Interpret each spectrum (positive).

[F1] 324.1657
- Dominant, above 70% of base peak: 130.0864 [C6H12NO2+], 292.1396 [C12H22NO7+ (loss of CH4O)]
- Major, 30-70%: 146.0814 [C6H12NO3+]
- Minor, 10-30%: 84.0445 [C4H6NO+], 85.0287 [C4H5O2+], 87.0443 [C4H7O2+], 98.0602 [C5H8NO+], 116.0707 [C5H10NO2+], 274.1287 [C12H20NO6+ (loss of CH6O2)], 306.1555 [C13H24NO7+ (loss of H2O)]
- Trace, below 10%: 82.0653 [C5H8N+], 83.0494 [C5H7O+], 88.0759 [C4H10NO+], 94.0653 [C6H8N+], 95.0492 [C6H7O+], 97.0285 [C5H5O2+], 100.0759 [C5H10NO+], 110.0599 [C6H8NO+], 111.0439 [C6H7O2+], 112.0756 [C6H10NO+], 115.0390 [C5H7O3+], 127.0388 [C6H7O3+], 128.0706 [C6H10NO2+], 136.0759 [C8H10NO+], 148.0970 [C6H14NO3+], 158.0815 [C7H12NO3+], 160.0972 [C7H14NO3+], 164.0707 [C9H10NO2+], 181.0494, 182.0817, 190.1078 [C8H16NO4+], 206.0822 [C11H12NO3+], 224.0916 [C11H14NO4+], 242.1021 [C11H16NO5+ (loss of C2H10O3)], 256.1179 [C12H18NO5+ (loss of CH8O3)], 260.1130 [C11H18NO6+ (loss of C2H8O2)]
Identity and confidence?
Ion formula C13H26NO8+; adduct and structure open. Class: Organooxygen compounds. (p = 1.00). Eluted at 66 s.

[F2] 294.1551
- Dominant, above 70% of base peak: 262.1290 [C11H20NO6+ (loss of CH4O)]
- Major, 30-70%: 244.1185 [C11H18NO5+ (loss of CH6O2)]
- Minor, 10-30%: 83.0494 [C5H7O+], 111.0444 [C6H7O2+], 126.0548 [C6H8NO2+], 128.0707 [C6H10NO2+], 134.0601 [C8H8NO+], 138.0550 [C7H8NO2+], 144.0659 [C6H10NO3+], 152.0710 [C8H10NO2+], 212.0926 [C10H14NO4+ (loss of C2H10O3)], 226.1080 [C11H16NO4+ (loss of CH8O3)], 276.1443 [C12H22NO6+ (loss of H2O)]
- Trace, below 10%: 84.0446 [C4H6NO+], 84.0811 [C5H10N+], 85.0286 [C4H5O2+], 86.0603 [C4H8NO+], 98.0603 [C5H8NO+], 104.0708 [C4H10NO2+], 110.0608 [C6H8NO+], 124.0760 [C7H10NO+], 125.0598 [C7H9O2+], 129.0550 [C6H9O3+], 134.0814 [C5H12NO3+], 139.0399 [C7H7O3+], 140.0707 [C7H10NO2+], 146.0816 [C6H12NO3+], 160.0973 [C7H14NO3+], 166.0866 [C9H12NO2+], 167.0704 [C9H11O3+], 168.0661, 184.0966 [C9H14NO3+], 186.0763, 194.0811 [C10H12NO3+], 194.1179 [C11H16NO2+], 276.0876
Which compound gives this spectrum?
Ion C12H24NO7+, likely [M+H]+ of C12H23NO7; structure open. Class: Organooxygen compounds. (p = 0.97). Eluted at 67 s.

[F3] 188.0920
- Dominant, above 70% of base peak: 84.0446 [C4H6NO+]
- Major, 30-70%: 85.0286 [C4H5O2+], 111.0442 [C6H7O2+ (loss of C2H7NO2)], 128.0707 [C6H10NO2+ (loss of C2H4O2)]
- Minor, 10-30%: 83.0494 [C5H7O+], 110.0602 [C6H8NO+ (loss of C2H6O3)], 126.0551 [C6H8NO2+ (loss of C2H6O2)], 129.0547 [C6H9O3+ (loss of C2H5NO)], 146.0813 [C6H12NO3+ (loss of C2H2O)], 170.0814 [C8H12NO3+ (loss of H2O)], 188.0922 [precursor]
- Trace, below 10%: 82.0653 [C5H8N+], 86.0602 [C4H8NO+], 87.0442 [C4H7O2+], 152.0707 [C8H10NO2+ (loss of 2 H2O)]
What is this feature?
Ion formula C8H14NO4+; adduct and structure open. Class: Organooxygen compounds. Possibly formed in the source. (p = 1.00). Eluted at 63 s.

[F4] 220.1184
- Dominant, above 70% of base peak: 111.0442 [C6H7O2+], 128.0707 [C6H10NO2+ (loss of C3H8O3)], 170.0813 [C8H12NO3+ (loss of CH6O2)], 188.0920 [C8H14NO4+ (loss of CH4O)]
- Major, 30-70%: 83.0494 [C5H7O+], 84.0446 [C4H6NO+], 85.0286 [C4H5O2+], 110.0602 [C6H8NO+], 112.0758 [C6H10NO+], 126.0551 [C6H8NO2+ (loss of C3H10O3)], 146.0813 [C6H12NO3+ (loss of C3H6O2)], 188.1281
- Minor, 10-30%: 82.0654 [C5H8N+], 86.0603 [C4H8NO+], 88.0758 [C4H10NO+], 98.0966 [C6H12N+], 100.0757 [C5H10NO+], 129.0548 [C6H9O3+ (loss of C3H9NO2)], 152.0708 [C8H10NO2+ (loss of CH8O3)], 156.1021 [C8H14NO2+ (loss of CH2O2 + H2O)]
- Trace, below 10%: 98.0602 [C5H8NO+], 99.0443 [C5H7O2+], 101.0598 [C5H9O2+], 102.0553 [C4H8NO2+], 102.0915 [C5H12NO+], 113.0599 [C6H9O2+], 114.0551 [C5H8NO2+], 114.0913 [C6H12NO+], 115.0992, 116.0707 [C5H10NO2+], 126.0915 [C7H12NO+ (loss of C2H6O4)], 130.0860 [C6H12NO2+ (loss of C3H6O3)], 132.1022 [C6H14NO2+ (loss of C3H4O3)], 142.0869 [C7H12NO2+ (loss of C2H6O3)], 160.0972 [C7H14NO3+ (loss of C2H4O2)], 202.1070 [C9H16NO4+ (loss of H2O)]
Annotation?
Ion C9H18NO5+, likely [M+H]+ of C9H17NO5; structure open. Class: Organooxygen compounds. (p = 0.97). Eluted at 68 s.

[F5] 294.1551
- Dominant, above 70% of base peak: 262.1290 [C11H20NO6+ (loss of CH4O)]
- Major, 30-70%: 244.1183 [C11H18NO5+ (loss of CH6O2)]
- Minor, 10-30%: 83.0494 [C5H7O+], 111.0442 [C6H7O2+], 116.0707 [C5H10NO2+], 128.0708 [C6H10NO2+], 129.0547 [C6H9O3+], 134.0814 [C5H12NO3+], 152.0710 [C8H10NO2+], 226.1081 [C11H16NO4+ (loss of CH8O3)], 276.1448 [C12H22NO6+ (loss of H2O)]
- Trace, below 10%: 84.0447 [C4H6NO+], 85.0286 [C4H5O2+], 86.0603 [C4H8NO+], 98.0600 [C5H8NO+], 99.0443 [C5H7O2+], 100.0760 [C5H10NO+], 104.0710 [C4H10NO2+], 110.0602 [C6H8NO+], 124.0758 [C7H10NO+], 126.0553 [C6H8NO2+], 127.0391 [C6H7O3+], 134.0602 [C8H8NO+], 138.0554 [C7H8NO2+], 140.0710 [C7H10NO2+], 142.0866 [C7H12NO2+], 144.0655 [C6H10NO3+], 146.0813 [C6H12NO3+], 160.0972 [C7H14NO3+], 166.0870 [C9H12NO2+], 168.0656, 184.0970 [C9H14NO3+], 200.0922 [C9H14NO4+ (loss of C3H10O3)], 204.1231 [C9H18NO4+ (loss of C3H6O3)], 212.0914 [C10H14NO4+ (loss of C2H10O3)], 258.1333 [C12H20NO5+ (loss of 2 H2O)]
Annotation?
Ion C12H24NO7+, likely [M+H]+ of C12H23NO7; structure open. (p = 0.99). Eluted at 61 s.

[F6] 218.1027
- Dominant, above 70% of base peak: 84.0446 [C4H6NO+], 126.0551 [C6H8NO2+ (loss of C3H8O3)], 138.0552 [C7H8NO2+ (loss of C2H8O3)]
- Major, 30-70%: 98.0602 [C5H8NO+], 140.0707 [C7H10NO2+ (loss of C2H6O3)]
- Minor, 10-30%: 85.0286 [C4H5O2+], 96.0446 [C5H6NO+], 109.0288 [C6H5O2+], 111.0442 [C6H7O2+], 114.0552 [C5H8NO2+], 128.0705 [C6H10NO2+ (loss of C3H6O3)], 140.1071 [C8H14NO+ (loss of CH2O4)], 141.0552 [C7H9O3+ (loss of C2H7NO2)], 144.0655 [C6H10NO3+ (loss of C3H6O2)], 158.0816 [C7H12NO3+ (loss of C2H4O2)], 168.0656 [C8H10NO3+ (loss of CH6O2)], 182.0815 [C9H12NO3+ (loss of 2 H2O)], 200.0925 [C9H14NO4+ (loss of H2O)], 200.1286, 218.0998
- Trace, below 10%: 83.0494 [C5H7O+], 86.0603 [C4H8NO+], 97.0288 [C5H5O2+], 99.0440 [C5H7O2+], 108.0445 [C6H6NO+], 110.0602 [C6H8NO+], 112.0760 [C6H10NO+], 113.0596 [C6H9O2+], 114.0915 [C6H12NO+], 129.0548 [C6H9O3+ (loss of C3H7NO2)], 152.0709 [C8H10NO2+ (loss of CH6O3)], 156.0658 [C7H10NO3+ (loss of C2H6O2)], 157.1101, 170.0813 [C8H12NO3+ (loss of CH4O2)], 176.0921 [C7H14NO4+ (loss of C2H2O)], 186.0756 [C8H12NO4+ (loss of CH4O)]
Annotation?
Ion formula C9H16NO5+; adduct and structure open. (p = 1.00). Eluted at 64 s.

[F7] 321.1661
- Dominant, above 70% of base peak: 134.0601 [C8H8NO+], 194.0813 [C10H12NO3+], 235.1083 [C12H15N2O3+ (loss of CH10O4)], 253.1187 [C12H17N2O4+ (loss of CH8O3)], 271.1289 [C12H19N2O5+ (loss of CH6O2)], 289.1404 [C12H21N2O6+ (loss of CH4O)]
- Major, 30-70%: 125.0712 [C6H9N2O+], 135.0443 [C8H7O2+], 152.0707 [C8H10NO2+], 168.0659 [C8H10NO3+], 176.0709 [C10H10NO2+], 193.0979 [C10H13N2O2+], 285.1463, 303.1588
- Minor, 10-30%: 82.0655 [C5H8N+], 83.0493 [C5H7O+], 84.0447 [C4H6NO+], 110.0604 [C6H8NO+], 111.0443 [C6H7O2+], 125.0598 [C7H9O2+], 126.0551 [C6H8NO2+], 138.0553 [C7H8NO2+], 140.0709 [C7H10NO2+], 153.0549 [C8H9O3+], 161.0714 [C9H9N2O+], 162.0550 [C9H8NO2+], 167.0823 [C8H11N2O2+], 177.0663, 195.0647 [C10H11O4+], 203.0822 [C11H11N2O2+], 212.0924 [C10H14NO4+], 257.0930, 275.1038, 277.1210, 277.1562, 303.0979
What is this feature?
Ion C13H25N2O7+, likely [M+H]+ of C13H24N2O7; structure open. (p = 0.88). Eluted at 67 s.

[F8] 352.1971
- Dominant, above 70% of base peak: 174.1128 [C8H16NO3+]
- Minor, 10-30%: 83.0492 [C5H7O+], 84.0447 [C4H6NO+], 85.0286 [C4H5O2+], 88.0759 [C4H10NO+], 95.0492 [C6H7O+], 98.0603 [C5H8NO+], 99.0442 [C5H7O2+], 101.0599 [C5H9O2+], 110.0602 [C6H8NO+], 111.0442 [C6H7O2+], 112.0762 [C6H10NO+], 115.0392 [C5H7O3+], 116.0709 [C5H10NO2+], 118.0864 [C5H12NO2+], 126.0548 [C6H8NO2+], 128.0708 [C6H10NO2+], 130.0865 [C6H12NO2+], 132.1023 [C6H14NO2+], 142.0867 [C7H12NO2+], 156.1023 [C8H14NO2+], 160.0967 [C7H14NO3+], 188.1289 [C9H18NO3+], 320.1339, 334.0996
- Trace, below 10%: 87.0444 [C4H7O2+], 97.0287 [C5H5O2+], 97.0651 [C6H9O+], 121.0285 [C7H5O2+], 124.0759 [C7H10NO+], 138.0552 [C7H8NO2+], 152.0703 [C8H10NO2+], 170.0817 [C8H12NO3+], 179.0336 [C9H7O4+], 180.0657 [C9H10NO3+], 335.1232
What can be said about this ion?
Ion formula C15H30NO8+; adduct and structure open. Class: Organooxygen compounds. (p = 1.00). Eluted at 62 s.

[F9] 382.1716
- Dominant, above 70% of base peak: 138.0552 [C7H8NO2+]
- Major, 30-70%: 126.0551 [C6H8NO2+], 144.0658 [C6H10NO3+], 168.0658 [C8H10NO3+], 186.0764 [C8H12NO4+], 204.0870 [C8H14NO5+]
- Minor, 10-30%: 98.0602 [C5H8NO+]
- Trace, below 10%: 84.0445 [C4H6NO+], 85.0287 [C4H5O2+], 88.0759 [C4H10NO+], 96.0445 [C5H6NO+], 97.0285 [C5H5O2+], 111.0442 [C6H7O2+], 190.1074 [C8H16NO4+]
Best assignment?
Ion C15H28NO10+, likely [M+H]+ of C15H27NO10; structure open. Class: Organooxygen compounds. (p = 0.99). Eluted at 65 s.

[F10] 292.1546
- Dominant, above 70% of base peak: 292.1555 [precursor]
- Trace, below 10%: 82.0655 [C5H8N+], 84.0447 [C4H6NO+], 86.0601 [C4H8NO+], 87.0443 [C4H7O2+], 94.0652 [C6H8N+], 95.0492 [C6H7O+], 98.0600 [C5H8NO+], 110.0601 [C6H8NO+], 111.0441 [C6H7O2+], 112.0760 [C6H10NO+], 114.0554 [C5H8NO2+], 116.0711 [C5H10NO2+], 121.0287 [C7H5O2+], 125.0597 [C7H9O2+], 130.0866 [C6H12NO2+], 132.0660 [C5H10NO3+], 134.0814 [C5H12NO3+], 140.0713 [C7H10NO2+], 146.0811 [C6H12NO3+], 151.0758 [C9H11O2+], 164.0703 [C9H10NO2+], 181.0502 [C9H9O4+], 182.0810 [C9H12NO3+], 192.1387 [C12H18NO+], 200.0921 [C9H14NO4+ (loss of C7H8)], 228.1036, 232.0975 [C13H14NO3+ (loss of C3H8O)], 232.1337 [C14H18NO2+ (loss of C2H4O2)], 242.1017, 246.1129 [C14H16NO3+ (loss of C2H6O)], 260.1138, 260.1513, 274.1263, 274.1480, 275.1404
Which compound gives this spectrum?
Best ion formula, uncertain: C16H22NO4+. (p = 0.72). Eluted at 73 s.

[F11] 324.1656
- Dominant, above 70% of base peak: 130.0865 [C6H12NO2+], 292.1396 [C12H22NO7+ (loss of CH4O)]
- Major, 30-70%: 87.0442 [C4H7O2+]
- Minor, 10-30%: 84.0446 [C4H6NO+], 98.0602 [C5H8NO+], 116.0707 [C5H10NO2+], 146.0813 [C6H12NO3+], 260.1136 [C11H18NO6+ (loss of C2H8O2)], 274.1290 [C12H20NO6+ (loss of CH6O2)]
- Trace, below 10%: 88.0759 [C4H10NO+], 94.0652 [C6H8N+], 95.0493 [C6H7O+], 113.0598 [C6H9O2+], 127.0391 [C6H7O3+], 128.0710 [C6H10NO2+], 131.0706 [C6H11O3+], 139.0391 [C7H7O3+], 148.0970 [C6H14NO3+], 158.0812 [C7H12NO3+], 164.0704 [C9H10NO2+], 190.1076 [C8H16NO4+], 224.0915 [C11H14NO4+], 242.1024 [C11H16NO5+ (loss of C2H10O3)], 256.1189 [C12H18NO5+ (loss of CH8O3)], 306.1560 [C13H24NO7+ (loss of H2O)]
Best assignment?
Ion formula C13H26NO8+; adduct and structure open. Class: Organooxygen compounds. (p = 1.00). Eluted at 71 s.

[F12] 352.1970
- Dominant, above 70% of base peak: 174.1129 [C8H16NO3+]
- Minor, 10-30%: 84.0447 [C4H6NO+], 85.0286 [C4H5O2+], 88.0759 [C4H10NO+], 98.0602 [C5H8NO+], 99.0440 [C5H7O2+], 111.0443 [C6H7O2+], 112.0760 [C6H10NO+], 114.0914 [C6H12NO+], 116.0707 [C5H10NO2+], 118.0864 [C5H12NO2+], 124.0759 [C7H10NO+], 132.1021 [C6H14NO2+], 142.0866 [C7H12NO2+], 156.1021 [C8H14NO2+], 160.0972 [C7H14NO3+], 170.0819 [C8H12NO3+], 179.0338 [C9H7O4+], 188.1285 [C9H18NO3+], 302.1248, 320.1702 [C14H26NO7+ (loss of CH4O)], 334.1361, 335.1245
- Trace, below 10%: 83.0494 [C5H7O+], 84.0809 [C5H10N+], 87.0443 [C4H7O2+], 96.0808 [C6H10N+], 100.0758 [C5H10NO+], 101.0597 [C5H9O2+], 110.0604 [C6H8NO+], 126.0917 [C7H12NO+], 128.0709 [C6H10NO2+], 130.0867 [C6H12NO2+], 138.0552 [C7H8NO2+], 154.0511, 335.0865
Identity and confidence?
Ion C15H30NO8+, likely [M+H]+ of C15H29NO8; structure open. Class: Organooxygen compounds. (p = 0.96). Eluted at 73 s.

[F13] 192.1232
- Dominant, above 70% of base peak: 99.0442 [C5H7O2+ (loss of C3H11NO2)]
- Major, 30-70%: 118.0864 [C5H12NO2+ (loss of C3H6O2)], 192.1230 [precursor]
- Minor, 10-30%: 97.0650 [C6H9O+ (loss of C2H9NO3)], 98.0602 [C5H8NO+ (loss of C3H10O3)], 113.0598 [C6H9O2+ (loss of C2H9NO2)], 143.0705 [C7H11O3+ (loss of CH7NO)], 160.0971 [C7H14NO3+ (loss of CH4O)]
- Trace, below 10%: 84.0447 [C4H6NO+], 85.0650 [C5H9O+], 86.0603 [C4H8NO+], 104.0708 [C4H10NO2+ (loss of C4H8O2)], 128.0195, 142.0865 [C7H12NO2+ (loss of CH6O2)]
Best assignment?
Ion formula C8H18NO4+; adduct and structure open. (p = 1.00). Eluted at 63 s.

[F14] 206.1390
- Dominant, above 70% of base peak: 99.0441 [C5H7O2+], 206.1388 [precursor]
- Major, 30-70%: 98.0602 [C5H8NO+], 114.0551, 118.0863 [C5H12NO2+ (loss of C4H8O2)], 156.0657, 174.1127 [C8H16NO3+ (loss of CH4O)]
- Minor, 10-30%: 88.0758 [C4H10NO+], 97.0286 [C5H5O2+], 97.0649 [C6H9O+], 112.0758 [C6H10NO+ (loss of C3H10O3)], 113.0598 [C6H9O2+ (loss of C3H11NO2)], 126.0551 [C6H8NO2+ (loss of C3H12O2)], 132.1020 [C6H14NO2+ (loss of C3H6O2)], 142.0864 [C7H12NO2+ (loss of C2H8O2)]
- Trace, below 10%: 83.0493 [C5H7O+], 84.0447 [C4H6NO+], 84.0810 [C5H10N+], 85.0286 [C4H5O2+], 86.0602 [C4H8NO+], 96.0443 [C5H6NO+], 100.0758 [C5H10NO+], 101.0599 [C5H9O2+], 102.0550 [C4H8NO2+], 111.0440 [C6H7O2+ (loss of C3H13NO2)], 114.0914 [C6H12NO+ (loss of C3H8O3)], 115.0994, 116.0707 [C5H10NO2+ (loss of C4H10O2)], 124.0759 [C7H10NO+ (loss of C2H10O3)], 126.0914 [C7H12NO+ (loss of C2H8O3)], 128.0704 [C6H10NO2+ (loss of C3H10O2)], 130.0862 [C6H12NO2+ (loss of C3H8O2)], 143.0707 [C7H11O3+ (loss of C2H9NO)], 156.1019 [C8H14NO2+ (loss of CH6O2)], 174.0768, 183.0068
What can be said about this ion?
Ion formula C9H20NO4+; adduct and structure open. (p = 0.94). Eluted at 64 s.

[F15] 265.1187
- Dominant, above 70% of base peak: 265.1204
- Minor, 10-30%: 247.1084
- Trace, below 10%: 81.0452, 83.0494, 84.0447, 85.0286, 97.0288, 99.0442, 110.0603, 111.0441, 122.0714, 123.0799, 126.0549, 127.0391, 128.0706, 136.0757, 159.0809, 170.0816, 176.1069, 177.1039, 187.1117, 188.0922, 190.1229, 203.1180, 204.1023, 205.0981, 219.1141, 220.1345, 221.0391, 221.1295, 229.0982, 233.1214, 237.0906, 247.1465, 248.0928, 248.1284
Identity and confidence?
Not annotated. Eluted at 72 s.

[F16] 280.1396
- Dominant, above 70% of base peak: 248.1132 [C10H18NO6+ (loss of CH4O)]
- Major, 30-70%: 230.1026 [C10H16NO5+ (loss of CH6O2)]
- Minor, 10-30%: 84.0447 [C4H6NO+], 98.0603 [C5H8NO+], 104.0707 [C4H10NO2+], 111.0442 [C6H7O2+], 126.0552 [C6H8NO2+], 128.0706 [C6H10NO2+], 134.0603 [C8H8NO+], 144.0660 [C6H10NO3+], 146.0814 [C6H12NO3+], 152.0711 [C8H10NO2+], 168.0656 [C8H10NO3+], 170.0814 [C8H12NO3+], 212.0919 [C10H14NO4+ (loss of CH8O3)], 220.0619, 262.1291 [C11H20NO6+ (loss of H2O)]
- Trace, below 10%: 85.0287 [C4H5O2+], 86.0603 [C4H8NO+], 88.0396 [C3H6NO2+], 97.0287 [C5H5O2+], 102.0550 [C4H8NO2+], 110.0601 [C6H8NO+], 114.0551 [C5H8NO2+], 115.0325, 116.0709 [C5H10NO2+], 118.0499 [C4H8NO3+], 124.0759 [C7H10NO+], 138.0551 [C7H8NO2+], 139.0390 [C7H7O3+], 142.0501 [C6H8NO3+], 153.0549 [C8H9O3+], 155.0346, 182.0812 [C9H12NO3+ (loss of C2H10O4)], 194.0812 [C10H12NO3+ (loss of CH10O4)], 194.1025 [C7H16NO5+ (loss of C4H6O2)]
Annotation?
Ion C11H22NO7+, likely [M+H]+ of C11H21NO7; structure open. (p = 0.92). Eluted at 61 s.

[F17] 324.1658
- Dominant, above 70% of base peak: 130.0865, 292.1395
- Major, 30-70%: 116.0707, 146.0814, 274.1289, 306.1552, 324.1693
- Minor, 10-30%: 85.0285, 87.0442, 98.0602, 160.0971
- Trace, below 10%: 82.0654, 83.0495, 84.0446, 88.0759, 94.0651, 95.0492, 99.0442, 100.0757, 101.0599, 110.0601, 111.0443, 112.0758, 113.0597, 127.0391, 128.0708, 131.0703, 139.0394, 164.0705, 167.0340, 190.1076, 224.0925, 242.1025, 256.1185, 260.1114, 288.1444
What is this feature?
No annotation. Eluted at 59 s.

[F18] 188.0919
- Dominant, above 70% of base peak: 84.0446 [C4H6NO+], 128.0708 [C6H10NO2+ (loss of C2H4O2)]
- Major, 30-70%: 111.0442 [C6H7O2+ (loss of C2H7NO2)], 126.0552 [C6H8NO2+ (loss of C2H6O2)], 170.0814 [C8H12NO3+ (loss of H2O)], 188.0928 [precursor]
- Minor, 10-30%: 83.0494 [C5H7O+], 85.0287 [C4H5O2+], 86.0603 [C4H8NO+], 100.0760 [C5H10NO+ (loss of C3H4O3)], 110.0602 [C6H8NO+ (loss of C2H6O3)], 146.0814 [C6H12NO3+ (loss of C2H2O)]
- Trace, below 10%: 82.0654 [C5H8N+], 87.0443 [C4H7O2+], 96.0445 [C5H6NO+ (loss of C3H8O3)], 97.0286 [C5H5O2+ (loss of C3H9NO2)], 98.0602 [C5H8NO+ (loss of C3H6O3)], 99.0443 [C5H7O2+ (loss of C3H7NO2)], 114.0553 [C5H8NO2+ (loss of C3H6O2)], 129.0547 [C6H9O3+ (loss of C2H5NO)], 140.0713 [C7H10NO2+ (loss of CH4O2)], 142.0870 [C7H12NO2+ (loss of CH2O2)], 152.0709 [C8H10NO2+ (loss of 2 H2O)], 156.0662 [C7H10NO3+ (loss of CH4O)]
Identity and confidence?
Ion formula C8H14NO4+; adduct and structure open. Class: Organooxygen compounds. (p = 1.00). Eluted at 76 s.

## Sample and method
Source given for the study: environmental samples
Instrument: Q Exactive
Preparation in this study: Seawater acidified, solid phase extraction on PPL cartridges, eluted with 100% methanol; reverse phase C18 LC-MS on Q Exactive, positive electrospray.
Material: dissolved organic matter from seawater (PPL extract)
Extract: solid phase extraction (PPL), methanol
Method: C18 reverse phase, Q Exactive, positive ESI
Title: Lab ETNP 2017 and 2018
